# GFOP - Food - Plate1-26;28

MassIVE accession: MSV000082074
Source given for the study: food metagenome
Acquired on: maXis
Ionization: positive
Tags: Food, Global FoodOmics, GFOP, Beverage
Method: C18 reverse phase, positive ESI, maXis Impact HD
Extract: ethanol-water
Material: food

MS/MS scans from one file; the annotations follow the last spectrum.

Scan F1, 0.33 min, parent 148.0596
61.0120/15
84.0444/100 <C4H6NO+ (loss of CH2O2 + H2O)>
85.0294/8
85.0485/5
87.0278/7
102.0557/10
Scan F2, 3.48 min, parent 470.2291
129.1365/5
135.0445/4
145.0278/6
163.0379/100 <C9H7O3+ caffeoyl acylium>
164.0437/15
220.0965/93 <C12H14NO3+>
221.0997/14
234.1145/4
237.1243/11
290.1853/5
291.1698/30 <C16H23N2O3+>
292.1748/8
308.1963/64 <C16H26N3O3+>
309.1977/12
470.2253/7 <C25H32N3O6+ (precursor)>
Scan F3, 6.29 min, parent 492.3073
86.0962/5 <C5H12N+>
104.1066/22 <C5H14NO+>
125.0004/7
184.0722/100 <C5H15NO4P+>
309.2378/6
437.1957/8
474.2970/12 <C24H45NO6P+ (loss of H2O)>
492.3037/18 <C24H47NO7P+ (precursor)>
Scan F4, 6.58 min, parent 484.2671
88.0408/7
98.9836/9 <H4O4P+>
106.0495/4 <C3H8NO3+>
155.0112/10
173.0194/9 <C3H10O6P+>
225.2212/4 <C15H29O+>
299.2579/100 <C18H35O3+>
300.2609/18
312.2550/10
Scan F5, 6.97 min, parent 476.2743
120.9648/6
195.0024/15 <C3H9NaO6P+>
313.2731/40 <C19H37O3+>
314.2726/5
353.2640/5 <C19H38NaO4+>
415.2235/10
433.2325/100 <C19H39NaO7P+ (loss of C2H5N)>
434.2377/15
435.2334/4
476.2751/6 <C21H44NNaO7P+ (precursor)>
Scan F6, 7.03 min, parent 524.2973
88.0389/5 <C3H6NO2+>
98.9833/5 <H4O4P+>
155.0093/14 <C3H8O5P+>
173.0213/8
184.0733/13
185.0763/5
265.2518/5 <C18H33O+>
339.2886/100 <C21H39O3+>
340.2916/26
352.2857/9
Scan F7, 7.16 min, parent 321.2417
109.0640/8 <C7H9O+>
123.0794/49 <C8H11O+>
135.0799/10 <C9H11O+>
137.0957/5 <C9H13O+>
179.1422/100 <C12H19O+>
180.1455/13
265.1790/26 <C16H25O3+ (loss of C4H8)>
266.1830/5
321.2420/30 <C20H33O3+ (precursor)>
Scan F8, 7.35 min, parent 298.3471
156.1741/3 <C10H22N+>
158.1889/16 <C10H24N+>
159.1921/2
186.2212/15 <C12H28N+>
298.3463/100 <C20H44N+ (precursor)>
Scan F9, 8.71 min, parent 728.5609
184.0724/100 <C5H15NO4P+>
337.2750/23 <C24H35N+•>
338.2789/10
339.2850/4
392.2844/6
587.5362/7 <C39H71O3+>
Scan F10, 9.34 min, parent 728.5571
184.0736/100
185.0768/10
337.2721/38 <C21H37O3+>
338.2771/12
339.2802/8
392.3000/6
587.5402/9 <C39H71O3+>
589.5497/6 <C39H73O3+>
Scan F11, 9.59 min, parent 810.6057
184.0725/100 <C5H15NO4P+>
185.0769/10
207.9967/6
810.6057/11 <C46H85NO8P+ (precursor)>
Scan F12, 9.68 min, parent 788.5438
124.9989/5 <C2H6O4P+>
146.9780/11
184.0725/100 <C5H15NO4P+>
185.0798/7 <C9H13O4+>
337.2734/10 <C21H37O3+>
341.3025/8 <C21H41O3+>
350.2704/6
603.5346/93 <C39H71O4+>
604.5366/35
605.5493/17 <C39H73O4+>
731.5021/5
733.5097/9
734.5189/5
785.1454/6
785.5837/7
786.1682/7
786.5921/8
Scan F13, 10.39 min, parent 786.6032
146.9803/8
184.0725/100 <C5H15NO4P+>
185.0762/6
284.8120/8
600.5051/5 <C35H71NO4P+>
603.5366/12
724.4977/5
783.5673/8
784.5728/5
786.5975/11 <C44H85NO8P+ (precursor)>
Scan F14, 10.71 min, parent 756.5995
184.0726/19 <C9H12O4+•>
247.2418/4 <C18H31+>
259.2411/14 <C19H31+>
276.2678/100 <C19H34N+>
277.2713/22
294.2787/11 <C19H36NO+>
300.2894/19 <C18H38NO2+>
366.3373/6 <C23H44NO2+>
396.3470/16 <C24H46NO3+>
397.3517/4
558.5251/29 <C37H68NO2+>
559.5288/13
560.5387/7 <C37H70NO2+>
576.5350/18 <C37H70NO3+>
577.5365/7
738.5880/11 <C43H80NO8+ (loss of H2O)>
739.5926/5

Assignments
F1 (148.0596): The ion is C5H10NO4+. This ion alone may not settle the call. Confidence 0.96.
F2 (470.2291): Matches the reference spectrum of Di-caffeoyl-spermidine. Formula C25H31N3O6, ion [M+H]+, structure O=C(C=Cc1ccc(O)c(O)c1)NCCCCNCCCNC(=O)C=Cc1ccc(O)c(O)c1.
F3 (492.3073): LPC 16:2, C24H46NO7P, [M+H]+; lysophosphatidylcholine by its class-specific fragments.
F4 (484.2671): The ion is C21H43NO9P+.
F5 (476.2743): [M+Na]+ of LPE 16:0, C21H44NO7P; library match, given at the level the spectrum supports.
F6 (524.2973): C24H46NO9P, [M+H]+: LPS 18:1 or an isomer (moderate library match).
F7 (321.2417): The ion is C20H33O3+.
F8 (298.3471): The ion is C20H44N+. Confidence 1.00.
F9 (728.5609): Precursor ion composition C41H79NO7P+; no structure assigned.
F10 (728.5571): The ion is C41H79NO7P+.
F11 (810.6057): Likely formula C46H84NO8P ([M+H]+, ion C46H85NO8P+). Likely class: Glycerophospholipids. Confidence 0.95.
F12 (788.5438): Likely formula C42H78NO10P ([M+H]+, ion C42H79NO10P+). Likely class: Glycerophospholipids. Confidence 0.97.
F13 (786.6032): The ion is C44H85NO8P+. Likely class: Glycerophospholipids.
F14 (756.5995): Likely formula C43H81NO9 ([M+H]+, ion C43H82NO9+).
